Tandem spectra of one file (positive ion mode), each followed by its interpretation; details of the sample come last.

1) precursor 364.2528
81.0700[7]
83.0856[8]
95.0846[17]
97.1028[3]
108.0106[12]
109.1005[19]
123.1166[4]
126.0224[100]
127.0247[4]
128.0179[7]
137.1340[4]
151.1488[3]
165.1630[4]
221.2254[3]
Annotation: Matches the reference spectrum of Tau-C16:0. Formula C18H37NO4S, ion [M+H]+, structure CCCCCCCCCCCCCCCC(=O)NCCS(=O)(=O)O. Chain isomers are possible. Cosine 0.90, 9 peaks. Eluted at 392 s.
Assigned peaks: m/z 81.0700 C6H9+ | m/z 83.0856 C6H11+ | m/z 95.0846 C7H11+ | m/z 108.0106 C2H6NO2S+ | m/z 109.1005 C8H13+ | m/z 123.1166 C9H15+ | m/z 126.0224 C2H8NO3S+

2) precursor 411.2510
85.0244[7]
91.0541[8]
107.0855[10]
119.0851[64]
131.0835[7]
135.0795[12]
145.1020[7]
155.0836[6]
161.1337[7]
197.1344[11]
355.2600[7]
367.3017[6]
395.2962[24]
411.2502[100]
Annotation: C24H36NaO4+; most likely C24H36O4 as [M+Na]+. No structure assigned. Eluted at 345 s.
Assigned peaks: m/z 91.0541 C7H7+ | m/z 107.0855 C8H11+ | m/z 119.0851 C9H11+ | m/z 145.1020 C11H13+ | m/z 355.2600 C22H36NaO2+ (C2O2 lost) | m/z 411.2502 C24H36NaO4+ (precursor)
Structure candidates for C24H36O4 [M+Na]+, most likely first: 45% 3,12-Diketocholanic acid, CC(CCC(=O)O)C1CCC2C3CCC4CC(=O)CCC4(C)C3CC(=O)C12C | 23% 7alpha-hydroxy-3-oxochol-4-en-24-oate, CC(CCC(=O)O)C1CCC2C3C(O)CC4=CC(=O)CCC4(C)C3CCC12C | 8% 3,6-Diketocholanic acid, CC(CCC(=O)O)C1CCC2C3CC(=O)C4CC(=O)CCC4(C)C3CCC12C | 24% other

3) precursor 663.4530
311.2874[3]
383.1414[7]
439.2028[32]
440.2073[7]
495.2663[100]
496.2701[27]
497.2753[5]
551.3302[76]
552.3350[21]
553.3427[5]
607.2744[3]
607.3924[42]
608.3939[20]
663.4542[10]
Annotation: Level 2: Tris(2,4-di-tert-butylphenyl)phosphate | C42H63O4P | [M+H]+ | CC(C)(C)c1ccc(OP(=O)(Oc2ccc(C(C)(C)C)cc2C(C)(C)C)Oc2ccc(C(C)(C)C)cc2C(C)(C)C)c(C(C)(C)C)c1. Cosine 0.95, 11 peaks. Eluted at 671 s.
Assigned peaks: m/z 383.1414 C22H24O4P+ | m/z 439.2028 C26H32O4P+ | m/z 495.2663 C30H40O4P+ (C12H24 lost) | m/z 551.3302 C34H48O4P+ (C8H16 lost) | m/z 607.3924 C38H56O4P+ (C4H8 lost) | m/z 663.4542 C42H64O4P+ (precursor)

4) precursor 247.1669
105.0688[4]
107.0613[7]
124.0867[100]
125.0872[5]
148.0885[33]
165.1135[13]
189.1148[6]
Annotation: Composition C12H19N6+; not identified further. Another ion of the same compound would help confirm this. Eluted at 727 s.
Assigned peaks: m/z 107.0613 C6H7N2+ (C6H12N4 lost) | m/z 124.0867 C6H10N3+ (C6H9N3 lost) | m/z 165.1135 C8H13N4+ (C4H6N2 lost)

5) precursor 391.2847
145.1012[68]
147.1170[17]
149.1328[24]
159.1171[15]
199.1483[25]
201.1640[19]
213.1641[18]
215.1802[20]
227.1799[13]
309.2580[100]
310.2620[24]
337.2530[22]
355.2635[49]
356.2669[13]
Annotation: [M+H]+, C24H38O4, CC(CCC(=O)O)C1CCC2C3CCC4CC(O)CCC4(C)C3CC(=O)C12C, 12-Ketolithocholic acid [level 2]. Eluted at 340 s.
Assigned peaks: m/z 145.1012 C11H13+ | m/z 147.1170 C11H15+ | m/z 149.1328 C11H17+ | m/z 159.1171 C12H15+ | m/z 199.1483 C15H19+ (C9H20O4 lost) | m/z 201.1640 C15H21+ (C9H18O4 lost) | m/z 213.1641 C16H21+ (C8H18O4 lost) | m/z 215.1802 C16H23+ (C8H16O4 lost) | m/z 227.1799 C17H23+ (C7H16O4 lost) | m/z 309.2580 C23H33+ (CH6O4 lost) | m/z 337.2530 C24H33O+ (3 H2O lost) | m/z 355.2635 C24H35O2+ (2 H2O lost)

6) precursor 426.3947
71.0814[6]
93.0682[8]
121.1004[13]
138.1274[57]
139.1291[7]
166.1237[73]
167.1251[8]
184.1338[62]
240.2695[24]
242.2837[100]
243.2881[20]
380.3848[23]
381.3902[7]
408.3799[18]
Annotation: C26H52NO3+; most likely C26H51NO3 as [M+H]+. No structure assigned. Class: Fatty Acyls. Eluted at 518 s.
Assigned peaks: m/z 121.1004 C9H13+ | m/z 138.1274 C9H16N+ | m/z 184.1338 C10H18NO2+ | m/z 240.2695 C16H34N+ (C10H18O3 lost) | m/z 242.2837 C16H36N+ (C10H16O3 lost)
Structure candidates for C26H51NO3 [M+H]+, most likely first: 18% CCCCCCCCCCCCCCCCNC(=O)CCCCCCCCC(=O)O (in silico) | 82% other

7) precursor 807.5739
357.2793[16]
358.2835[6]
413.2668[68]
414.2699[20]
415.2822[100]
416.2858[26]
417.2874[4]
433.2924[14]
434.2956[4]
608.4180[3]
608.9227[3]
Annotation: Composition C48H80NaO8+; not identified further. Eluted at 361 s.
Assigned peaks: m/z 357.2793 C24H37O2+ | m/z 413.2668 C24H38NaO4+ | m/z 415.2822 C24H40NaO4+ | m/z 433.2924 C24H42NaO5+

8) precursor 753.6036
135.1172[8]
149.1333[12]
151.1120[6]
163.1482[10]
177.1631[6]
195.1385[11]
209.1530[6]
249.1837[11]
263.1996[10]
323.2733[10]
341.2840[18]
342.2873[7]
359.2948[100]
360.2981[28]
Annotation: Composition C48H81O6+; not identified further. Eluted at 415 s.
Assigned peaks: m/z 135.1172 C10H15+ | m/z 149.1333 C11H17+ | m/z 151.1120 C10H15O+ | m/z 163.1482 C12H19+ | m/z 177.1631 C13H21+ | m/z 195.1385 C12H19O2+ | m/z 209.1530 C13H21O2+ | m/z 323.2733 C24H35+ | m/z 341.2840 C24H37O+ | m/z 359.2948 C24H39O2+

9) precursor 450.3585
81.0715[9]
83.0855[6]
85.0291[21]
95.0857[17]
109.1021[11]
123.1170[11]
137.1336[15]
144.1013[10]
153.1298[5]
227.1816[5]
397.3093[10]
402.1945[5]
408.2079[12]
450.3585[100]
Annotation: Composition C27H48NO4+; not identified further. Eluted at 394 s.
Assigned peaks: m/z 83.0855 C6H11+ | m/z 85.0291 C4H5O2+ | m/z 95.0857 C7H11+ | m/z 109.1021 C8H13+ | m/z 123.1170 C9H15+ | m/z 144.1013 C7H14NO2+ | m/z 397.3093 C27H41O2+ (2 H2O + NH3 lost) | m/z 450.3585 C27H48NO4+ (precursor)

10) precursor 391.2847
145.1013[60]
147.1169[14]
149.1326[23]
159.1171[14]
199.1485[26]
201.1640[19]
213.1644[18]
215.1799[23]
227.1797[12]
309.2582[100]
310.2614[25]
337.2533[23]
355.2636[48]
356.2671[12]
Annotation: Putatively 12-Ketolithocholic acid (C24H38O4, [M+H]+): CC(CCC(=O)O)C1CCC2C3CCC4CC(O)CCC4(C)C3CC(=O)C12C. Eluted at 338 s.
Assigned peaks: m/z 145.1013 C11H13+ | m/z 147.1169 C11H15+ | m/z 149.1326 C11H17+ | m/z 159.1171 C12H15+ | m/z 199.1485 C15H19+ (C9H20O4 lost) | m/z 201.1640 C15H21+ (C9H18O4 lost) | m/z 213.1644 C16H21+ (C8H18O4 lost) | m/z 215.1799 C16H23+ (C8H16O4 lost) | m/z 227.1797 C17H23+ (C7H16O4 lost) | m/z 309.2582 C23H33+ (CH6O4 lost) | m/z 337.2533 C24H33O+ (3 H2O lost) | m/z 355.2636 C24H35O2+ (2 H2O lost)

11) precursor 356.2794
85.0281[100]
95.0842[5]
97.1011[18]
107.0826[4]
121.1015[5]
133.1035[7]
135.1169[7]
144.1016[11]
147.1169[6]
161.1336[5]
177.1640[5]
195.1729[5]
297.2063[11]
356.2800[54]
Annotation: CAR 13:1, C20H37NO4, [M+H]+; acylcarnitine by its class-specific fragments. Eluted at 328 s.
Assigned peaks: m/z 85.0281 C4H5O2+ | m/z 97.1011 C7H13+ | m/z 121.1015 C9H13+ | m/z 135.1169 C10H15+ | m/z 144.1016 C7H14NO2+ | m/z 147.1169 C11H15+ | m/z 177.1640 C13H21+ (C7H17NO4 lost) | m/z 297.2063 C17H29O4+ (C3H9N lost) | m/z 356.2800 C20H38NO4+ (precursor)

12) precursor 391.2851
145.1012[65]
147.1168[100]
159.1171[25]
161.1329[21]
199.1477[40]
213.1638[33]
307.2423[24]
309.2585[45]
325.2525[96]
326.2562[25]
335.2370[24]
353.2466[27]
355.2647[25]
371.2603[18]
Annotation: [M+H]+ of C24H38O4. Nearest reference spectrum 12-Ketolithocholic acid, CC(CCC(=O)O)C1CCC2C3CCC4CC(O)CCC4(C)C3CC(=O)C12C; the fit is partial, so an isomer is as likely. Eluted at 343 s.
Assigned peaks: m/z 145.1012 C11H13+ | m/z 147.1168 C11H15+ | m/z 159.1171 C12H15+ | m/z 161.1329 C12H17+ | m/z 199.1477 C15H19+ (C9H20O4 lost) | m/z 213.1638 C16H21+ (C8H18O4 lost) | m/z 309.2585 C23H33+ (CH6O4 lost)

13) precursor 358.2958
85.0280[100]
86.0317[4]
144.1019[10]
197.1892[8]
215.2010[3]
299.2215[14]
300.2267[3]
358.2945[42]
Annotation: CAR 13:0, C20H39NO4, [M+H]+; acylcarnitine by its class-specific fragments. The spectrum gives chain length, not branching or attachment site. Eluted at 343 s.
Assigned peaks: m/z 85.0280 C4H5O2+ | m/z 144.1019 C7H14NO2+ | m/z 197.1892 C13H25O+ (C7H15NO3 lost) | m/z 299.2215 C17H31O4+ (C3H9N lost) | m/z 358.2945 C20H40NO4+ (precursor)

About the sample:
Sample origin: Acinonyx jubatus
Acquired on: maXis
Run details: extract: 50% methanol; material: feces; method: C18 UHPLC, maXis Q-TOF, positive mode; treatment: diet transition phase 2
Study: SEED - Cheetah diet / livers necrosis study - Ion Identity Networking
